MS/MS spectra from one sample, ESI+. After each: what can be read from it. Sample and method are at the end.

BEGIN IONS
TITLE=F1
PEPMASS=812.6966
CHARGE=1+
184.073 50
252.269 12 C17H34N+
264.269 100 C18H34N+
282.279 15 C18H36NO+
632.631 3
END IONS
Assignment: Level 3: HexCer 18:1;O2/24:0 | C48H93NO8 | [M+H]+. Eluted at 24.5 min.

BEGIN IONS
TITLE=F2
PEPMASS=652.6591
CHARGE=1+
266.285 17 C18H36N+
284.295 35 C18H38NO+
302.306 8 C18H40NO2+
368.389 17 C24H50NO+
616.640 7 C42H82NO+ loss of 2 H2O
634.650 100 C42H84NO2+ loss of H2O
END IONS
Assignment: C42H85NO3, seen as [M+H]+: Cer 42:0;O2. Only the total of carbons and double bonds is known. Eluted at 25.7 min.

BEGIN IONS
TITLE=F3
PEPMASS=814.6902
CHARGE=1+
93.070 30 C7H9+
95.085 66 C7H11+
97.101 20 C7H13+
107.085 30 C8H11+
109.101 49 C8H13+
119.086 21 C9H11+
121.101 70 C9H13+
123.117 31 C9H15+
133.101 22 C10H13+
135.117 63 C10H15+
137.133 21 C10H17+
149.133 28 C11H17+
177.164 18 C13H21+
184.074 100
209.190 19 C14H25O+
219.211 18 C16H27+
237.222 32 C16H29O+
283.227 41 C17H31O3+
311.259 48 C19H35O3+
491.410 21 C31H55O4+
493.426 40 C31H57O4+
517.425 58 C33H57O4+
519.441 69 C33H59O4+
543.441 70 C35H59O4+
545.457 84 C35H61O4+
547.473 49 C35H63O4+
571.473 43 C37H63O4+
573.488 53 C37H65O4+
END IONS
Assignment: [M+NH4]+ of TG 48:5, C51H88O6 (rule-based lipid annotation). Eluted at 26.0 min.

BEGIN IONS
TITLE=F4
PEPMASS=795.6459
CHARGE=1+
95.085 1 C7H11+
109.101 1 C8H13+
121.101 2 C9H13+
123.117 1 C9H15+
135.117 2 C10H15+
209.190 1 C14H25O+
219.211 1 C16H27+
237.222 1 C16H29O+
311.259 1 C19H35O3+
491.410 2 C31H55O4+
493.426 4 C31H57O4+
513.391 2 C31H54NaO4+
515.408 3
519.441 13 C33H59O4+
520.444 2
521.457 2 C33H61O4+
541.423 15
542.427 2
543.439 1
545.456 2 C35H61O4+
547.473 8 C35H63O4+
548.476 1
567.438 3 C35H60NaO4+
569.455 9
570.457 1
573.488 2
595.471 2 C37H64NaO4+
795.648 100 C49H88NaO6+ (precursor)
END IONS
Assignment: Likely formula C49H88O6 ([M+Na]+, ion C49H88NaO6+). Class: Glycerolipids. (p = 0.92). Eluted at 26.2 min.

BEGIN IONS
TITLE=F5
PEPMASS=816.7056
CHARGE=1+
311.259 4 C19H35O3+
493.525 13
495.474 27
517.426 5 C33H57O4+
519.471 19
521.498 22
543.601 9
545.510 63
547.481 100
548.099 3
549.512 52
571.510 7 C38H67O3+
573.535 15
575.645 17
599.534 3
781.728 9
799.704 44 C51H93NO5+•
END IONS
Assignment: Composition C51H94NO6+; not identified further. Class: Glycerolipids. (p = 0.93). Eluted at 26.7 min.

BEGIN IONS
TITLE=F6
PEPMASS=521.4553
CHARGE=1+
93.070 6 C7H9+
95.085 39 C7H11+
97.101 16 C7H13+
107.085 5 C8H11+
109.101 32 C8H13+
111.080 4 C7H11O+
111.117 11 C8H15+
121.101 23 C9H13+
123.117 19 C9H15+
125.096 2 C8H13O+
135.117 21 C10H15+
137.133 10 C10H17+
139.112 2 C9H15O+
149.133 9 C11H17+
151.148 3 C11H19+
163.148 3 C12H19+
183.175 3 C12H23O+
191.180 3 C14H23+
193.196 2 C14H25+
209.190 4 C14H25O+
211.206 15 C14H27O+
219.211 8 C16H27+
237.222 12 C16H29O+
239.237 3 C16H31O+
264.268 2
265.256 2
285.243 5 C17H33O3+
521.457 100 C33H61O4+ (precursor)
END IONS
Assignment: Composition C33H61O4+; not identified further. Class: Glycerolipids. (p = 1.00). Eluted at 27.3 min.

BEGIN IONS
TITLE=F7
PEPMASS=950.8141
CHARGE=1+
91.054 45 C7H7+
93.070 48 C7H9+
95.085 100 C7H11+
97.101 28 C7H13+
105.070 36 C8H9+
107.085 44 C8H11+
109.101 61 C8H13+
117.070 28 C9H9+
119.086 44 C9H11+
121.101 86 C9H13+
123.117 32 C9H15+
131.086 47 C10H11+
133.101 41 C10H13+
135.117 74 C10H15+
145.101 35 C11H13+
147.117 29 C11H15+
149.132 35 C11H17+
159.117 28 C12H15+
265.253 39 C18H33O+
339.290 63 C21H39O3+
575.504 65 C37H67O4+
577.518 27 C37H69O4+
601.520 62 C39H69O4+
603.534 33 C39H71O4+
627.534 34 C41H71O4+
651.535 89 C43H71O4+
653.551 42 C43H73O4+
679.567 33 C45H75O4+
END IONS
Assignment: [M+NH4]+ of TG 58:7, C61H104O6 (rule-based lipid annotation). Eluted at 27.7 min.

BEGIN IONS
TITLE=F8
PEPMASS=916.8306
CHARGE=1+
565.611 5
577.624 10
589.618 11
591.652 18
601.664 3
603.645 51 C42H83O+
605.649 11
615.688 14
617.657 100 C43H85O+
619.667 9
629.685 13
631.680 13
643.675 17 C45H87O+
645.655 8 C44H85O2+
881.945 6
899.934 39
END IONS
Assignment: Tentative composition C58H110NO6+. Eluted at 28.6 min.

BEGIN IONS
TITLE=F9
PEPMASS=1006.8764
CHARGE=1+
91.054 45 C7H7+
93.070 54 C7H9+
95.085 100 C7H11+
97.101 34 C7H13+
105.070 42 C8H9+
107.086 44 C8H11+
109.101 60 C8H13+
119.086 34 C9H11+
121.101 97 C9H13+
123.117 33 C9H15+
131.086 40 C10H11+
133.101 45 C10H13+
135.117 70 C10H15+
145.101 36 C11H13+
147.117 29 C11H15+
149.133 32 C11H17+
159.117 24 C12H15+
161.133 22 C12H17+
265.253 45 C18H33O+
299.273 24 C22H35+
339.289 50 C21H39O3+
603.535 25 C39H71O4+
629.552 71 C41H73O4+
631.568 29
655.566 100 C43H75O4+
681.582 38 C45H77O4+
683.598 22 C45H79O4+
707.598 95 C47H79O4+
END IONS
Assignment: Composition C65H116NO6+; not identified further. Class: Glycerolipids. (p = 0.99). Eluted at 28.6 min.

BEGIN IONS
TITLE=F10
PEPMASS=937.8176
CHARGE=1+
95.085 1 C7H11+
109.101 1 C8H13+
265.253 1 C18H33O+
549.489 1 C35H65O4+
571.471 1
577.520 2 C37H69O4+
599.501 3
603.536 3 C39H71O4+
605.551 4 C39H73O4+
606.554 1
625.517 3 C39H70NaO4+
627.533 5
628.536 1
631.567 4 C41H75O4+
632.570 1
633.583 9 C41H77O4+
634.587 3
653.548 5 C41H74NaO4+
654.552 2
655.565 10
656.569 3
659.599 3 C43H79O4+
660.603 1
661.614 1 C43H81O4+
681.581 4 C43H78NaO4+
682.584 1
683.598 2
937.821 100 C59H110NaO6+ (precursor)
END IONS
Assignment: Likely formula C59H110O6 ([M+Na]+, ion C59H110NaO6+). Class: Glycerolipids. (p = 0.92). Eluted at 29.5 min.

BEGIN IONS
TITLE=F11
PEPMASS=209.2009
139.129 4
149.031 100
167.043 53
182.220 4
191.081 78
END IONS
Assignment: Unknown. Eluted at 29.8 min.

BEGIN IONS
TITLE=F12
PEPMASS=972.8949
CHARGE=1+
95.085 36 C7H11+
97.101 19 C7H13+
109.101 27 C8H13+
111.117 11 C8H15+
121.101 19 C9H13+
123.117 14 C9H15+
135.117 22 C10H15+
137.133 7 C10H17+
149.132 9 C11H17+
247.243 8 C18H31+
265.253 19 C18H33O+
339.288 7
561.491 8
575.504 24 C37H67O4+
577.519 7 C37H69O4+
589.519 20 C38H69O4+
591.535 8 C38H71O4+
603.533 20 C39H71O4+
617.550 12 C40H73O4+
645.586 10
647.599 7 C42H79O4+
659.595 14 C43H79O4+
671.597 13 C44H79O4+
673.613 100 C44H81O4+
685.616 7
687.629 25 C45H83O4+
699.630 22 C46H83O4+
701.646 36 C46H85O4+
END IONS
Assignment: triacylglycerol; TG 59:3; C62H114O6; [M+NH4]+. Eluted at 29.8 min.

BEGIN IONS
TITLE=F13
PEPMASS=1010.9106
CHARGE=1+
91.054 15 C7H7+
93.070 19 C7H9+
95.085 46 C7H11+
97.101 19 C7H13+
105.070 14 C8H9+
107.086 18 C8H11+
109.101 28 C8H13+
119.086 13 C9H11+
121.101 38 C9H13+
123.117 16 C9H15+
131.086 15 C10H11+
133.101 13 C10H13+
135.117 30 C10H15+
145.101 14 C11H13+
149.133 12 C11H17+
159.117 10 C12H15+
205.196 16 C15H25+
265.253 13 C18H33O+
271.242 13 C20H31+
339.290 24 C21H39O3+
349.346 11 C24H45O+
423.383 15 C27H51O3+
627.533 17 C41H71O4+
633.582 29 C41H77O4+
661.612 17 C43H81O4+
687.629 100 C45H83O4+
709.613 13 C47H81O4+
711.630 26 C47H83O4+
END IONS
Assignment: Lipid: TG 62:5 (C65H116O6, [M+NH4]+). Eluted at 29.9 min.

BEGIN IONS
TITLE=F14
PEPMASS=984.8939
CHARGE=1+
91.054 12 C7H7+
93.070 15 C7H9+
95.085 39 C7H11+
97.101 17 C7H13+
107.085 11 C8H11+
109.101 27 C8H13+
111.117 11 C8H15+
121.101 23 C9H13+
123.117 20 C9H15+
133.102 11 C10H13+
135.117 22 C10H15+
205.196 13 C15H25+
271.241 14 C20H31+
313.275 21 C19H37O3+
341.306 15 C21H41O3+
423.382 13 C27H51O3+
607.566 32 C39H75O4+
633.580 17 C41H77O4+
655.563 11
661.613 100 C43H81O4+
683.598 22 C45H79O4+
685.614 15 C45H81O4+
687.626 11
689.645 11 C45H85O4+
711.631 22 C47H83O4+
715.659 12 C47H87O4+
731.496 18
732.498 15
END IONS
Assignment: triacylglycerol; TG 60:4; C63H114O6; [M+NH4]+. Eluted at 29.9 min.

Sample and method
Organism: Homo sapiens
MS platform: LTQ Orbitrap Velos
Treatment: Ebola virus infection
Material: hepatocarcinoma cell line cells
Time: 72 h
Method: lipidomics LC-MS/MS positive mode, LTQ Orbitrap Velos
Extract: chloroform/methanol lipid phase (MPLEx)
Title: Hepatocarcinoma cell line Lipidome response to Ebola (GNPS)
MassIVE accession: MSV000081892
